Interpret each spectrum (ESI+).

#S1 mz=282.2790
282.2795 <100.0> C18H36NO+ (precursor)
97.1010 <97.7> C7H13+
135.1171 <67.7> C10H15+
114.0913 <63.6> C6H12NO+
111.1169 <55.0> C8H15+
149.1326 <53.9> C11H17+
247.2424 <53.6> C18H31+ loss of H2O + NH3
95.0853 <52.3> C7H11+
121.1013 <47.7> C9H13+
100.0756 <45.7> C5H10NO+
109.1012 <43.7> C8H13+
128.1071 <37.6> C7H14NO+
265.2530 <35.9> C18H33O+ loss of NH3
111.0804 <35.3> C7H11O+
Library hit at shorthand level: FA 18:1 amide | C18H35NO | [M+H]+. Double-bond position and branching are not determined. Belongs to fatty acid amide. It comes off at 3484 s.

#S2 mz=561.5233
279.2683 <100.0> C19H35O+
95.0853 <46.7> C7H11+
121.1011 <35.9> C9H13+
135.1170 <29.6> C10H15+
109.1011 <27.2> C8H13+
97.0646 <22.5> C6H9O+
97.1009 <22.3> C7H13+
93.0696 <22.2> C7H9+
107.0854 <19.3> C8H11+
123.1169 <13.6> C9H15+
561.5278 <12.9> C37H69O3+ (precursor)
149.1323 <12.7> C11H17+
111.1168 <8.6> C8H15+
543.5129 <8.4> C37H67O2+ loss of H2O
Ion formula probably C37H69O3+. Estimated probability 0.87. It comes off at 3471 s.

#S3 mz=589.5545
95.0853 <100.0> C7H11+
307.2995 <90.4> C21H39O+
121.1012 <75.3> C9H13+
589.5593 <58.6> C39H73O3+ (precursor)
109.1011 <56.8> C8H13+
93.0696 <53.4> C7H9+
97.1010 <53.3> C7H13+
135.1169 <49.5> C10H15+
279.2680 <45.0> C19H35O+
107.0854 <44.4> C8H11+
97.0646 <40.6> C6H9O+
149.1325 <24.7> C11H17+
123.1169 <21.9> C9H15+
111.1167 <17.6> C8H15+
Composition C39H73O3+; not identified further. Estimated probability 0.99. It comes off at 3639 s.

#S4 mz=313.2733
313.2740 <100.0> C19H37O3+ (precursor)
95.0854 <47.5> C7H11+
109.1011 <28.6> C8H13+
257.2479 <24.5> C16H33O2+ loss of C3H4O
97.1011 <13.6> C7H13+
123.1170 <13.5> C9H15+
103.0753 <8.4> C5H11O2+
239.2371 <5.0> C16H31O+ loss of C3H6O2
137.1324 <3.6> C10H17+
117.0909 <3.6> C6H13O2+
111.1169 <2.6> C8H15+
187.1694 <2.6> C11H23O2+
173.1532 <2.2> C10H21O2+
145.1222 <1.8>
Composition C19H37O3+; not identified further. Likely class: Glycerolipids. Estimated probability 1.00. It comes off at 3663 s.

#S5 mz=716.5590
339.2896 <100.0> C21H39O3+
353.3053 <54.1> C22H41O3+
378.2772 <15.2> C19H41NO4P+
184.0736 <9.5> C5H15NO4P+
364.2614 <8.4> C18H39NO4P+
280.3000 <6.6> C19H38N+
367.3209 <5.4> C23H43O3+
313.2742 <4.5> C19H37O3+
95.0854 <4.2> C7H11+
266.2848 <3.8>
135.1171 <3.6>
265.2530 <3.2>
121.1012 <3.1>
325.2742 <3.0>
C40H79NO7P+; most likely C40H78NO7P as [M+H]+. No structure assigned. Likely class: Glycerophospholipids. Estimated probability 1.00. It comes off at 3547 s.

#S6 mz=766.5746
389.3053 <100.0> C25H41O3+
184.0735 <95.4> C5H15NO4P+
361.2738 <74.4> C23H37O3+
707.4990 <47.3> C41H72O7P+ loss of C3H9N
766.5837 <30.2> C44H81NO7P+ (precursor)
406.3083 <28.7> C21H45NO4P+
146.9819 <20.5>
378.2774 <18.4> C19H41NO4P+
668.4756 <16.3> C38H69O7P+•
375.2897 <9.9> C24H39O3+
203.1798 <9.5> C15H23+
561.5262 <7.9> C37H69O3+
185.0770 <7.6>
308.3315 <7.3> C21H42N+
Composition C44H81NO7P+; not identified further. Estimated probability 1.00. It comes off at 3548 s.

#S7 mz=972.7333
264.2686 <100.0> C18H34N+
630.6186 <22.2> C42H80NO2+
252.2688 <20.3> C17H34N+
282.2794 <9.8> C18H36NO+
632.6344 <8.3> C42H82NO2+
648.6287 <6.4> C42H82NO3+
618.6187 <5.5> C41H80NO2+
265.2719 <4.4>
384.3839 <4.3> C24H50NO2+
631.6229 <2.5>
366.3733 <2.3>
C54H102NO13+; most likely C54H101NO13 as [M+H]+. No structure assigned. Likely class: Sphingolipids. Estimated probability 0.99. It comes off at 3700 s.

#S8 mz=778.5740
387.2897 <100.0> C25H39O3+
392.2928 <21.5> C20H43NO4P+
294.3158 <13.4> C20H40N+
184.0736 <11.4> C5H15NO4P+
359.2586 <10.0> C23H35O3+
119.0857 <6.8> C9H11+
93.0698 <6.5> C7H9+
91.0540 <6.2> C7H7+
95.0854 <5.7> C7H11+
121.1012 <5.5> C9H13+
131.0856 <5.3> C10H11+
105.0698 <5.1> C8H9+
107.0855 <5.0> C8H11+
133.1014 <4.9> C10H13+
Composition C45H81NO7P+; not identified further. Likely class: Glycerophospholipids. Estimated probability 1.00. It comes off at 3583 s.

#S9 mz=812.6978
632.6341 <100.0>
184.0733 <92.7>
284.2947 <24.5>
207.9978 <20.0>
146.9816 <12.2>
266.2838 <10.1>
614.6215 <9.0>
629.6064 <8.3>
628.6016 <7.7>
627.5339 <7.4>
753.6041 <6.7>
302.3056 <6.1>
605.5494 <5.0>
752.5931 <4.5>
No annotation. It comes off at 3725 s.

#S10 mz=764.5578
387.2897 <100.0> C25H39O3+
184.0737 <28.8> C5H15NO4P+
378.2774 <20.1> C19H41NO4P+
361.2740 <12.3> C23H37O3+
280.3001 <12.2> C19H38N+
186.0779 <8.9>
185.0773 <8.3>
119.0857 <7.7> C9H11+
93.0697 <7.0> C7H9+
95.0854 <6.8> C7H11+
133.1014 <6.5> C10H13+
121.1012 <6.2> C9H13+
91.0540 <5.8> C7H7+
107.0856 <5.7> C8H11+
Composition C44H79NO7P+; not identified further. Estimated probability 1.00. It comes off at 3431 s.

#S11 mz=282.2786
282.2793 <100.0> C18H36NO+ (precursor)
247.2423 <29.4> C18H31+ loss of H2O + NH3
265.2527 <25.8> C18H33O+ loss of NH3
97.1010 <10.0> C7H13+
135.1170 <9.3> C10H15+
114.0913 <8.7> C6H12NO+
149.1326 <8.4> C11H17+
111.1168 <7.3> C8H15+
128.1070 <6.6> C7H14NO+
95.0853 <6.3> C7H11+
163.1483 <6.3>
109.1011 <5.8> C8H13+
121.1012 <5.5> C9H13+
142.1227 <5.2> C8H16NO+
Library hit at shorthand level: FA 18:1 amide | C18H35NO | [M+H]+. Double-bond position and branching are not determined. Belongs to fatty acid amide. It comes off at 3610 s.

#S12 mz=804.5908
184.0735 <100.0> C5H15NO4P+
387.2896 <67.6> C25H39O3+
413.3056 <66.3> C27H41O3+
359.2584 <48.3> C23H35O3+
605.5508 <38.9> C39H73O4+
392.2931 <23.0>
446.3398 <22.6> C24H49NO4P+
93.0697 <17.7> C7H9+
119.0856 <16.7> C9H11+
95.0854 <15.3> C7H11+
131.0857 <15.2> C10H11+
91.0540 <14.6> C7H7+
418.3080 <14.3> C22H45NO4P+
133.1014 <13.9> C10H13+
Composition C47H83NO7P+; not identified further. Likely class: Glycerophospholipids. Estimated probability 0.94. It comes off at 3578 s.

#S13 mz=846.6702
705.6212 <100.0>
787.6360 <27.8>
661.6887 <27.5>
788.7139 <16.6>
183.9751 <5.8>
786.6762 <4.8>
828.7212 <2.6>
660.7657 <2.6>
No confident match or formula. It comes off at 3537 s.

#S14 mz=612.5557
339.2895 <100.0> C21H39O3+
313.2744 <97.0> C19H37O3+
577.5190 <55.0> C37H69O4+ loss of H2O + NH3
264.2686 <43.0> C18H34N+
594.5803 <9.3>
265.2538 <8.2> C18H33O+
95.0852 <7.6> C7H11+
239.2376 <7.0> C16H31O+
135.1192 <5.8>
109.1008 <5.4> C8H13+
257.2451 <5.1>
357.0669 <4.9>
465.2369 <4.6>
294.7707 <4.2>
Composition C37H74NO5+; not identified further. Estimated probability 1.00. It comes off at 3675 s.

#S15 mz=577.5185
577.5190 <100.0> C37H69O4+ (precursor)
95.0853 <33.6> C7H11+
109.1011 <25.9> C8H13+
265.2527 <17.0> C18H33O+
97.1010 <15.6> C7H13+
123.1169 <13.4> C9H15+
239.2371 <12.0> C16H31O+
135.1170 <11.9> C10H15+
121.1012 <11.0> C9H13+
111.1168 <7.6> C8H15+
247.2423 <7.5> C18H31+
149.1326 <6.4> C11H17+
137.1326 <6.1> C10H17+
151.1483 <4.3> C11H19+
Composition C37H69O4+; not identified further. Likely class: Glycerolipids. Estimated probability 1.00. It comes off at 3676 s.

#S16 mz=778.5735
387.2897 <100.0> C25H39O3+
392.2927 <18.8> C20H43NO4P+
294.3158 <11.5> C20H40N+
95.0854 <5.3> C7H11+
119.0856 <5.0> C9H11+
93.0697 <4.9> C7H9+
121.1013 <4.5> C9H13+
107.0855 <4.2> C8H11+
133.1013 <3.8>
91.0541 <3.7>
131.0857 <3.6>
105.0699 <3.5>
135.1171 <2.9>
109.1011 <2.7>
Composition C45H81NO7P+; not identified further. Likely class: Glycerophospholipids. Estimated probability 1.00. It comes off at 3518 s.

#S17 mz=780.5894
361.2739 <100.0> C23H37O3+
420.3243 <40.5> C22H47NO4P+
322.3470 <22.8> C22H44N+
203.1797 <19.9> C15H23+
389.3055 <14.9> C25H41O3+
119.0856 <14.3> C9H11+
129.0548 <10.2> C6H9O3+
133.1013 <9.9> C10H13+
121.1012 <9.6> C9H13+
91.0540 <9.3> C7H7+
95.0853 <9.1> C7H11+
269.2264 <7.9> C20H29+
131.0857 <7.8> C10H11+
93.0696 <7.5> C7H9+
Composition C45H83NO7P+; not identified further. Likely class: Glycerophospholipids. Estimated probability 1.00. It comes off at 3690 s.

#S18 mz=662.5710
341.3048 <100.0> C21H41O3+
203.1794 <19.4> C15H23+
361.2733 <15.6> C23H37O3+
269.2260 <14.9> C20H29+
287.2373 <14.0> C20H31O+
95.0853 <9.3> C7H11+
119.0856 <8.3> C9H11+
133.1016 <6.7> C10H13+
175.1479 <6.4> C13H19+
189.1635 <5.3> C14H21+
121.1011 <5.3> C9H13+
109.1007 <5.0> C8H13+
185.1317 <4.4> C14H17+
131.0851 <4.2> C10H11+
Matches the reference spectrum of DG 18:0_20:4: C41H72O5, ion [M+NH4]+. Chain lengths come from the fragments; sn-positions and double-bond positions are open. Belongs to diacylglycerol. It comes off at 3702 s.

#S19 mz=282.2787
282.2793 <100.0> C18H36NO+ (precursor)
97.1009 <65.4> C7H13+
247.2422 <63.3> C18H31+ loss of H2O + NH3
265.2526 <46.2> C18H33O+ loss of NH3
135.1169 <45.8> C10H15+
114.0912 <41.5> C6H12NO+
149.1325 <40.5> C11H17+
95.0853 <40.3> C7H11+
111.1168 <39.4> C8H15+
121.1011 <36.9> C9H13+
100.0755 <30.5> C5H10NO+
128.1070 <29.0> C7H14NO+
109.1011 <28.2> C8H13+
163.1482 <23.0>
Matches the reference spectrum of FA 18:1 amide: C18H35NO, ion [M+H]+. Double-bond position and branching are not determined. It comes off at 3688 s.

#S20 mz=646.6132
264.2688 <100.0> C18H34N+
252.2689 <25.8> C17H34N+
282.2794 <20.2> C18H36NO+
628.6033 <8.0> C42H78NO2+ loss of H2O
646.6187 <4.4> C42H80NO3+ (precursor)
95.0852 <3.6>
121.1012 <2.8>
109.1007 <2.5>
135.1170 <2.3>
616.6047 <2.2>
Fragments are those of a ceramide. Mass fits Cer 18:1;O2/24:2, C42H79NO3, as [M+H]+. Double-bond positions are not determined. It comes off at 3635 s.

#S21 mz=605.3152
279.1145 <100.0> C15H20O3P+
271.2059 <61.9> C19H27O+
605.3160 <50.2> C33H51O6P2+ (precursor)
335.1774 <49.5> C19H28O3P+
215.1433 <28.9> C15H19O+
223.0522 <23.6> C11H12O3P+
297.1253 <12.6>
213.1641 <12.4> C16H21+
243.1746 <11.3> C17H23O+
159.0805 <9.8> C11H11O+
193.0414 <8.9>
241.0626 <8.7>
343.0864 <8.7>
493.1902 <7.3>
[M+H]+, C33H50O6P2, CC(C)(C)c1ccc(OP2OCC3(CO2)COP(Oc2ccc(C(C)(C)C)cc2C(C)(C)C)OC3)c(C(C)(C)C)c1, Bis (2,4-di-tert-butylphenyl) pentaerythritol diphosphite [level 2]. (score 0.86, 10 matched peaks). It comes off at 3461 s.

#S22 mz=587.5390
95.0853 <100.0> C7H11+
121.1012 <71.8> C9H13+
109.1012 <62.6> C8H13+
587.5399 <53.8> C39H71O3+ (precursor)
135.1170 <48.1> C10H15+
93.0696 <40.8> C7H9+
305.2844 <35.8> C21H37O+
107.0855 <34.5> C8H11+
133.1014 <34.2> C10H13+
119.0855 <33.2> C9H11+
123.1169 <27.2> C9H15+
97.1010 <25.7> C7H13+
97.0646 <25.3> C6H9O+
149.1324 <22.2> C11H17+
Ion formula probably C39H71O3+. Estimated probability 0.71. It comes off at 3490 s.

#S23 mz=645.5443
287.2369 <100.0> C20H31O+
341.3050 <64.8> C21H41O3+
269.2264 <50.1> C20H29+
203.1795 <34.7> C15H23+
189.1639 <21.3> C14H21+
259.2421 <18.8> C19H31+
361.2736 <16.4> C23H37O3+
645.5377 <13.6>
175.1480 <12.7> C13H19+
133.1012 <9.0> C10H13+
185.1324 <9.0> C14H17+
245.2261 <7.7> C18H29+
119.0855 <7.3> C9H11+
95.0853 <6.9> C7H11+
C41H73O5+; most likely C41H72O5 as [M+H]+. No structure assigned. Likely class: Glycerolipids. Estimated probability 1.00. It comes off at 3709 s.

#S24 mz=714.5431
337.2741 <100.0> C21H37O3+
378.2770 <16.7> C19H41NO4P+
351.2896 <10.8> C22H39O3+
339.2893 <10.2> C21H39O3+
325.2739 <8.7> C20H37O3+
280.2999 <7.4> C19H38N+
95.0853 <4.4> C7H11+
109.1011 <2.8>
263.2373 <2.7>
123.1169 <2.4>
Composition C40H77NO7P+; not identified further. Estimated probability 0.99. It comes off at 3438 s.

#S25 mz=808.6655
264.2688 <100.0> C18H34N+
252.2690 <19.3> C17H34N+
282.2797 <10.4> C18H36NO+
628.6035 <10.0> C42H78NO2+
630.6196 <5.5> C42H80NO2+
184.0736 <3.0>
616.6036 <2.9>
266.2848 <2.5>
646.6144 <2.1>
hexosylceramide; HexCer 18:1;O2/24:2; C48H89NO8; [M+H]+. Double-bond positions are not determined. It comes off at 3627 s.

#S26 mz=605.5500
605.5502 <100.0> C39H73O4+ (precursor)
95.0854 <49.7> C7H11+
109.1012 <36.0> C8H13+
97.1011 <24.6> C7H13+
135.1171 <24.0> C10H15+
265.2529 <23.5> C18H33O+
121.1012 <22.8> C9H13+
123.1170 <20.3> C9H15+
111.1169 <16.0> C8H15+
247.2423 <12.4> C18H31+
149.1328 <10.6> C11H17+
267.2688 <8.0> C18H35O+
137.1326 <7.6> C10H17+
107.0856 <7.1> C8H11+
C39H73O4+; most likely C39H74O5 as [M+H-H2O]+. No structure assigned. Likely class: Glycerolipids. Estimated probability 0.95. It comes off at 3589 s.

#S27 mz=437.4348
437.4359 <100.0> C29H57O2+ (precursor)
383.3887 <56.4> C25H51O2+ loss of C4H6
95.0853 <10.3> C7H11+
97.1010 <8.2> C7H13+
109.1011 <8.0> C8H13+
123.1169 <5.9> C9H15+
111.1168 <5.5> C8H15+
137.1326 <3.6> C10H17+
363.3625 <3.0> C25H47O+ loss of C4H10O
365.3777 <2.9> C25H49O+ loss of C4H8O
139.1118 <2.8> C9H15O+
153.1275 <2.6> C10H17O+
149.1326 <2.5> C11H17+
125.1325 <2.4> C9H17+
The ion is best explained as C29H57O2+. It comes off at 3585 s.

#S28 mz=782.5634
184.0736 <100.0>
146.9820 <25.4> C2H5NaO4P+
599.5015 <20.8>
577.5195 <13.1>
627.5351 <11.0>
341.3055 <9.2> C21H41O3+
723.4944 <6.9> C39H73NaO8P+ loss of C3H9N
641.5515 <3.2>
782.5685 <2.5> C42H82NNaO8P+ (precursor)
124.9999 <2.4>
Composition C42H82NNaO8P+; not identified further. Likely class: Glycerophospholipids. Estimated probability 0.97. It comes off at 3448 s.

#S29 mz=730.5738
367.3209 <100.0> C23H43O3+
339.2895 <26.8> C21H39O3+
364.2616 <15.4> C18H39NO4P+
266.2845 <8.5> C18H36N+
95.0853 <4.4> C7H11+
313.2740 <4.3> C19H37O3+
392.2925 <4.1> C20H43NO4P+
293.2841 <3.9>
135.1170 <3.1>
97.1010 <3.1>
109.1011 <3.1>
121.1012 <2.8>
294.3157 <2.3>
Composition C41H81NO7P+; not identified further. Likely class: Glycerophospholipids. Estimated probability 0.99. It comes off at 3628 s.

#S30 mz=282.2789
282.2796 <100.0> C18H36NO+ (precursor)
247.2425 <34.7> C18H31+ loss of H2O + NH3
265.2528 <30.0> C18H33O+ loss of NH3
97.1010 <12.8> C7H13+
149.1327 <10.8> C11H17+
135.1171 <10.3> C10H15+
114.0914 <10.2> C6H12NO+
128.1071 <9.0> C7H14NO+
111.1169 <8.8> C8H15+
95.0854 <7.6> C7H11+
163.1483 <7.3>
121.1012 <7.1> C9H13+
142.1229 <6.6> C8H16NO+
109.1012 <6.6> C8H13+
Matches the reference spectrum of FA 18:1 amide: C18H35NO, ion [M+H]+. Double-bond position and branching are not determined. Compound class: fatty acid amide. It comes off at 3546 s.

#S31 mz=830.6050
184.0735 <100.0> C5H15NO4P+
385.2742 <18.1> C25H37O3+
348.3630 <16.2> C24H46N+
446.3400 <8.2>
185.0772 <7.7>
124.9999 <6.3> C2H6O4P+
91.0540 <5.7> C7H7+
119.0855 <5.6> C9H11+
93.0697 <5.6> C7H9+
105.0698 <5.4> C8H9+
131.0856 <5.3> C10H11+
95.0853 <4.5> C7H11+
107.0856 <4.5> C8H11+
133.1015 <4.4> C10H13+
Composition C49H85NO7P+; not identified further. Likely class: Glycerophospholipids. Estimated probability 0.99. It comes off at 3644 s.

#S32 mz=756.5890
337.2740 <100.0> C21H37O3+
365.3049 <97.8> C23H41O3+
393.3363 <42.3> C25H45O3+
367.3209 <22.9> C23H43O3+
392.2925 <22.5> C20H43NO4P+
420.3240 <18.1> C22H47NO4P+
339.2894 <14.5> C21H39O3+
95.0853 <12.2> C7H11+
273.2578 <12.1> C20H33+
294.3154 <10.4> C20H40N+
109.1010 <9.7> C8H13+
322.3465 <7.6> C22H44N+
121.1011 <6.7> C9H13+
364.2615 <6.6> C18H39NO4P+
Composition C43H83NO7P+; not identified further. Likely class: Glycerophospholipids. Estimated probability 1.00. It comes off at 3707 s.

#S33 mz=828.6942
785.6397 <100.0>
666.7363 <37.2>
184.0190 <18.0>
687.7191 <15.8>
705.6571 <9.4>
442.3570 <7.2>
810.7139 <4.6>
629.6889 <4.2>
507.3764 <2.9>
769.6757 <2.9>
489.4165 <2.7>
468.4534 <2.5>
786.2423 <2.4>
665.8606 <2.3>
Unknown. It comes off at 3690 s.

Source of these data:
Organism or sample type: Homo sapiens
MS platform: LTQ Orbitrap Velos
Study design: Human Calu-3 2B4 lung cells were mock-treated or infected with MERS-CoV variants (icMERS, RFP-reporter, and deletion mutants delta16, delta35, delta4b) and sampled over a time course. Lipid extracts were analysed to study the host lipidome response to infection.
Run details: time: 18 hours; method: lipidomics, positive mode; material: Calu-3 2B4 cells; treatment: MERS-CoV delta16 mutant infection
Title: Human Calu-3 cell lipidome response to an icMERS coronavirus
